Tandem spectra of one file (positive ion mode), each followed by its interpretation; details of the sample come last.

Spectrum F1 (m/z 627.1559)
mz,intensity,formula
303.0500,100,C15H11O7+
304.0538,17,
305.0555,3,
465.1031,7,C21H21O12+
466.1062,2,
624.0338,11,
What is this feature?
Composition C27H31O17+; not identified further. Confidence 0.99. It comes off at 3.6 min.
Chance of each structure: Delphinidin 3,5-diglucoside, OCC1OC(Oc2cc3c(OC4OC(CO)C(O)C(O)C4O)cc(O)cc3[o+]c2-c2cc(O)c(O)c(O)c2)C(O)C(O)C1O as [M]+ (0.18); q-Gal-glu, O=c1c(OC2OC(CO)C(O)C(O)C2O)c(-c2ccc(O)c(O)c2)oc2cc(OC3OC(CO)C(O)C(O)C3O)cc(O)c12 as [M+H]+ (0.08); not listed (0.74)

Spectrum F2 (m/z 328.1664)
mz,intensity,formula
70.0653,6,C4H8N+
119.0470,5,
125.0706,43,C6H9N2O+
130.0640,7,C9H8N+
143.0711,10,
144.0830,4,
158.0965,100,C11H12N+
159.0977,10,
168.0820,23,
170.0589,6,C11H8NO+
170.0845,6,
171.0746,28,
184.0738,8,
185.1072,20,C12H13N2+
196.0748,13,C13H10NO+
250.1125,5,
299.1516,6,
What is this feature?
Likely formula C18H21N3O3 ([M+H]+, ion C18H22N3O3+). Likely class: Harmala alkaloids. Confidence 0.98. It comes off at 3.8 min.
Chance of each structure for C18H21N3O3 [M+H]+: CC1NC(C(=O)N2CCCC2C(=O)O)Cc2c1[nH]c1ccccc21 (in silico) (0.17); not listed (0.83)

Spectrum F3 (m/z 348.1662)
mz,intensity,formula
70.0658,2,
86.0716,7,C3H8N3+
87.0795,15,C5H11O+
112.0869,4,C5H10N3+
143.0361,7,
144.0433,5,C9H6NO+
159.0312,34,C9H5NO2+•
160.0347,3,
174.0546,100,C10H8NO2+
175.0580,11,
177.0417,12,C9H7NO3+•
201.0980,10,C7H13N4O3+
273.1573,2,
317.1486,5,
348.1660,13,precursor
What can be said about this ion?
Likely formula C16H21N5O4 ([M+H]+, ion C16H22N5O4+). Likely class: Carboxylic acids and derivatives. Confidence 0.99. It comes off at 3.8 min.

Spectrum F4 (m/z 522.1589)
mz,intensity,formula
185.0433,4,
201.0351,3,
202.0457,2,
203.0520,2,
289.0865,3,
345.0797,100,C12H18NaO10+
346.0829,15,
347.0838,3,
361.0741,12,C12H18NaO11+
362.0816,61,
363.0845,11,
492.1474,10,C21H27NNaO11+ loss of CH2O
493.1524,3,
522.1558,5,precursor
Best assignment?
Likely formula C22H29NO12 ([M+Na]+, ion C22H29NNaO12+). Confidence 0.96. It comes off at 3.9 min.
Chance of each structure for C22H29NO12 [M+Na]+: COn1cc(CC2(O)C(=O)OC(C(CO)OC3OC(CO)C(O)C(O)C3O)C2O)c2ccccc21 (0.44); COn1cc(CC2(O)C(=O)OC(C(O)COC3OC(CO)C(O)C(O)C3O)C2O)c2ccccc21 (in silico) (0.04); not listed (0.52)

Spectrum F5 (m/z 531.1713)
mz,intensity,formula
119.0490,3,
127.0398,3,
147.0434,5,C9H7O2+
175.0387,30,C10H7O3+
176.0427,4,
207.0651,100,C11H11O4+
208.0689,14,
351.1064,2,
369.1191,2,
What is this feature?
Composition C23H31O14+; not identified further. Likely class: Cinnamic acids and derivatives. Confidence 1.00. It comes off at 4.3 min.

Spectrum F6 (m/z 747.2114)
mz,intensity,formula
177.0545,34,C10H9O3+
178.0574,5,
195.0652,3,
199.0355,3,
321.0973,3,
329.0855,5,C14H17O9+
339.1075,3,
347.0974,3,
505.1338,2,
523.1422,100,
524.1465,27,
525.1483,5,
553.1530,4,
747.2090,8,precursor
Best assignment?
Likely formula C33H40O18 ([M+Na]+, ion C33H40NaO18+). Likely class: Cinnamic acids and derivatives. Confidence 0.99. It comes off at 4.4 min.
Chance of each structure for C33H40O18 [M+Na]+: 2-Feruloyl-1-sinapoylgentiobiose, COc1cc(C=CC(=O)OC2C(OC(=O)C=Cc3cc(OC)c(O)c(OC)c3)OC(COC3OC(CO)C(O)C(O)C3O)C(O)C2O)ccc1O (0.14); not listed (0.86)

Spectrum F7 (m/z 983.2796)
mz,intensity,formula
207.0653,34,C11H11O4+
208.0691,4,
351.1070,6,C17H19O8+
369.1188,10,C17H21O9+
370.1234,3,
535.1402,4,
537.1614,4,
759.2099,100,
760.2161,36,
761.2170,11,
762.2254,2,
983.2803,20,precursor
What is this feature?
Likely formula C45H52O23 ([M+Na]+, ion C45H52NaO23+). Likely class: Cinnamic acids and derivatives. Confidence 0.96. It comes off at 4.6 min.
Chance of each structure for C45H52O23 [M+Na]+: COc1cc(C=CC(=O)OC2OC(COC3OC(CO)C(O)C(O)C3OC(=O)C=Cc3cc(OC)c(O)c(OC)c3)C(O)C(O)C2OC(=O)C=Cc2cc(OC)c(O)c(OC)c2)cc(OC)c1O (0.45); not listed (0.55)

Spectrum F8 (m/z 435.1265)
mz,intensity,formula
167.0297,4,
169.0433,4,
186.0642,10,
227.0521,13,C8H12NaO6+
271.0403,10,
349.1255,27,C16H22NaO7+ loss of C3H2O3
350.1239,5,
373.1254,4,
391.1359,100,C18H24NaO8+ loss of CO2
392.1362,21,
393.1458,6,
435.1260,99,precursor
What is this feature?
Likely formula C19H24O10 ([M+Na]+, ion C19H24NaO10+). Confidence 0.96. It comes off at 4.6 min.
Chance of each structure for C19H24O10 [M+Na]+: C=CCc1ccc(OC2OC(COC(=O)CC(=O)O)C(O)C(O)C2O)c(OC)c1 (0.45); not listed (0.55)

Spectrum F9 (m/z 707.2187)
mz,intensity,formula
127.0386,5,C6H7O3+
145.0281,3,
147.0446,2,
175.0388,15,C10H7O3+
177.0546,36,C10H9O3+
178.0597,5,
207.0653,100,C11H11O4+
208.0685,12,
225.0757,2,
321.0978,2,
339.1089,2,
351.1079,7,C17H19O8+
369.1186,6,C17H21O9+
Which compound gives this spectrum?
Composition C33H39O17+; not identified further. Likely class: Cinnamic acids and derivatives. Confidence 0.96. It comes off at 4.6 min.
Chance of each structure for C33H40O18 [M+H-H2O]+: 2-Feruloyl-1-sinapoylgentiobiose, COc1cc(C=CC(=O)OC2C(OC(=O)C=Cc3cc(OC)c(O)c(OC)c3)OC(COC3OC(CO)C(O)C(O)C3O)C(O)C2O)ccc1O (0.06); Arillanin A, COc1cc(C=CC(=O)OC2C(O)C(CO)OC2(CO)OC2OC(COC(=O)C=Cc3cc(OC)c(O)c(OC)c3)C(O)C(O)C2O)ccc1O (0.04); COc1cc(C=CC(=O)OC2C(O)C(CO)OC(OC3(CO)OC(COC(=O)C=Cc4cc(OC)c(O)c(OC)c4)C(O)C3O)C2O)ccc1O (0.03); not listed (0.87)

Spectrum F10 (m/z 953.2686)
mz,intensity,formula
175.0400,3,
177.0537,7,C10H9O3+
207.0650,25,C11H11O4+
208.0685,4,
351.1091,4,
369.1185,7,C17H21O9+
535.1448,4,C25H27O13+
553.1609,3,
729.2007,100,
730.2026,36,
731.2046,11,
732.2059,2,
759.2093,15,C34H40NaO18+
760.2180,5,
953.2681,22,precursor
Annotation?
Likely formula C44H50O22 ([M+Na]+, ion C44H50NaO22+). Likely class: Cinnamic acids and derivatives. Confidence 0.96. It comes off at 4.6 min.
Chance of each structure for C44H50O22 [M+Na]+: 2-Feruloyl-1,2'-disinapoylgentiobiose, COc1cc(C=CC(=O)OC2C(OC(=O)C=Cc3cc(OC)c(O)c(OC)c3)OC(COC3OC(CO)C(O)C(O)C3OC(=O)C=Cc3cc(OC)c(O)c(OC)c3)C(O)C2O)ccc1O (0.21); COc1cc(C=CC(=O)OC2C(OC(=O)C=Cc3cc(OC)c(O)c(OC)c3)OC(COC3OC(COC(=O)C=Cc4cc(OC)c(O)c(OC)c4)C(O)C(O)C3O)C(O)C2O)ccc1O (in silico) (0.05); COc1cc(C=CC(=O)OC2C(OCC3OC(OC(=O)C=Cc4cc(OC)c(O)c(OC)c4)C(OC(=O)C=Cc4cc(OC)c(O)c(OC)c4)C(O)C3O)OC(CO)C(O)C2O)ccc1O (in silico) (0.04); not listed (0.70)

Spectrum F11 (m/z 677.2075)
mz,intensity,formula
127.0388,5,C6H7O3+
145.0280,10,C9H5O2+
177.0544,100,C10H9O3+
178.0575,11,
195.0635,3,
207.0651,8,C11H11O4+
321.0972,4,
325.1083,3,
337.1093,4,
339.1102,7,
What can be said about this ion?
[M+H-H2O]+ of C32H38O17: helonioside A, COc1cc(C=CC(=O)OCC2OC(CO)(OC3OC(CO)C(O)C(O)C3O)C(OC(=O)C=Cc3ccc(O)c(OC)c3)C2O)ccc1O, or an isomer much like it. Likely class: Cinnamic acids and derivatives. Confidence 0.94. It comes off at 4.7 min.

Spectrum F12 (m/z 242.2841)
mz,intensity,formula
128.1447,2,
130.1589,17,C8H20N+
158.1901,16,C10H24N+ loss of C6H12
159.1946,2,
242.2846,100,precursor
Which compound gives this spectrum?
Composition C16H36N+; not identified further. Confidence 1.00. It comes off at 6.1 min.

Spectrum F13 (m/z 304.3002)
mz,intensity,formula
91.0544,100,C7H7+
92.0577,8,
212.2375,97,C14H30N+ loss of C7H8
213.2406,12,
304.3000,79,precursor
Which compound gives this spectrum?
[M]+ of C21H38N: Benzododecinium, CCCCCCCCCCCC[N+](C)(C)Cc1ccccc1, or an isomer much like it. Likely class: Benzene and substituted derivatives. Confidence 0.96. It comes off at 7.0 min.
Chance of each structure for C21H38N [M]+: Benzododecinium, CCCCCCCCCCCC[N+](C)(C)Cc1ccccc1 (0.96); not listed (0.04)

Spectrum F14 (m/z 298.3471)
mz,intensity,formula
156.1746,1,C10H22N+
158.1903,15,C10H24N+
159.1935,1,
184.2062,2,C12H26N+
186.2216,16,C12H28N+
187.2249,2,
298.3470,100,precursor
Best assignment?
Composition C20H44N+; not identified further. Confidence 1.00. It comes off at 7.4 min.

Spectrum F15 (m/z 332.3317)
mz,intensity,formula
91.0543,76,C7H7+
92.0574,5,
240.2688,100,C16H34N+ loss of C7H8
241.2709,18,
332.3314,99,precursor
Which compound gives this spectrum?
[M]+ of C23H42N: Benzyl-dimethyl-tetradecylammonium, CCCCCCCCCCCCCC[N+](C)(C)Cc1ccccc1, or an isomer much like it. Confidence 0.97. It comes off at 7.7 min.
Chance of each structure for C23H42N [M]+: Benzyl-dimethyl-tetradecylammonium, CCCCCCCCCCCCCC[N+](C)(C)Cc1ccccc1 (0.97); not listed (0.03)

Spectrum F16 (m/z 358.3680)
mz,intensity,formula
70.0592,1,
88.0761,4,
106.0867,4,
107.0863,1,C8H11+
136.9293,1,
296.3342,1,
314.3400,1,
340.3565,12,C22H46NO+ loss of H2O
341.3633,2,
358.3680,100,precursor
Which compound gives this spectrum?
Composition C22H48NO2+; not identified further. Confidence 1.00. It comes off at 7.8 min.

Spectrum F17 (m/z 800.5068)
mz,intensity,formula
184.0729,100,C5H15NO4P+
185.0752,5,
800.5053,17,precursor
Annotation?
Composition C42H75NO11P+; not identified further. Confidence 0.94. It comes off at 8.0 min.

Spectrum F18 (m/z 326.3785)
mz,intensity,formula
184.2059,2,C12H26N+
186.2215,25,C12H28N+
187.2248,4,
326.3785,100,precursor
Annotation?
[M]+ of C22H48N: Didecyl-dimethylammonium, CCCCCCCCCC[N+](C)(C)CCCCCCCCCC, or an isomer much like it. Likely class: Organonitrogen compounds. Confidence 0.96. It comes off at 8.1 min.
Chance of each structure for C22H48N [M]+: Didecyl-dimethylammonium, CCCCCCCCCC[N+](C)(C)CCCCCCCCCC (0.96); not listed (0.04)

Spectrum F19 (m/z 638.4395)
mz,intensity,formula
83.0857,3,
95.0864,2,
109.1020,2,
149.1328,10,C11H17+
167.1441,8,
228.1959,5,C13H26NO2+
239.2378,8,
241.1807,12,
259.1913,4,
313.2745,6,
497.4204,100,C30H57O5+
498.4243,32,
499.4276,7,
What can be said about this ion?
Composition C32H65NO9P+; not identified further. Likely class: Glycerophospholipids. Confidence 1.00. It comes off at 8.1 min.

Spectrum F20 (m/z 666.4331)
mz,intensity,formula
95.0874,3,
97.1023,3,
123.1144,3,
149.1306,6,
167.1416,5,
177.1270,3,
184.0728,11,C5H15NO4P+
185.0794,3,
213.1472,7,
231.1565,5,
232.1598,3,
239.2348,3,
255.1560,3,
256.1884,4,
269.1731,12,
287.1847,4,C15H27O5+
311.2979,3,
313.2731,4,C19H37O3+
522.4159,3,
525.4152,100,C31H57O6+
526.4186,35,
527.4288,5,C31H59O6+
622.0370,2,
663.4673,7,
664.4005,3,
664.4722,6,
Identity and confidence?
Composition C33H65NO10P+; not identified further. Likely class: Glycerophospholipids. Confidence 0.99. It comes off at 8.1 min.

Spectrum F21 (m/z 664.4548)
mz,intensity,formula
95.0879,5,
111.0789,5,
129.0905,6,C7H13O2+
149.1310,20,
163.1496,5,
167.1429,9,C11H19O+
184.0753,43,C12H10NO+
185.0758,8,
185.1558,6,
228.1950,7,C13H26NO2+
241.1819,15,C17H23N+•
242.1829,7,
247.2401,6,
265.2549,9,
331.0611,10,
523.4361,100,C32H59O5+
524.4365,44,
664.4595,18,precursor
What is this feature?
Composition C34H67NO9P+; not identified further. Likely class: Glycerophospholipids. Confidence 0.92. It comes off at 8.2 min.

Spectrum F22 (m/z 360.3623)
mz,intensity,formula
91.0547,54,C7H7+
268.3002,68,C18H38N+ loss of C7H8
269.3014,16,
270.3061,3,
360.3635,100,precursor
Identity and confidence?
[M]+ of C25H46N: Cetalkonium, CCCCCCCCCCCCCCCC[N+](C)(C)Cc1ccccc1, or an isomer much like it. Likely class: Benzene and substituted derivatives. Confidence 0.97. It comes off at 8.4 min.
Chance of each structure for C25H46N [M]+: Cetalkonium, CCCCCCCCCCCCCCCC[N+](C)(C)Cc1ccccc1 (0.97); not listed (0.03)

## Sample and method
Source given for the study: food metagenome
Instrument: maXis
Preparation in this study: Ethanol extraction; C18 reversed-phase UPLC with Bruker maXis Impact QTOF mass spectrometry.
This injection: method: C18 RP-UPLC, Bruker maXis Impact QTOF; material: food; extract: ethanol
Project: ONR - Human Diet - QTOF
Tags: food
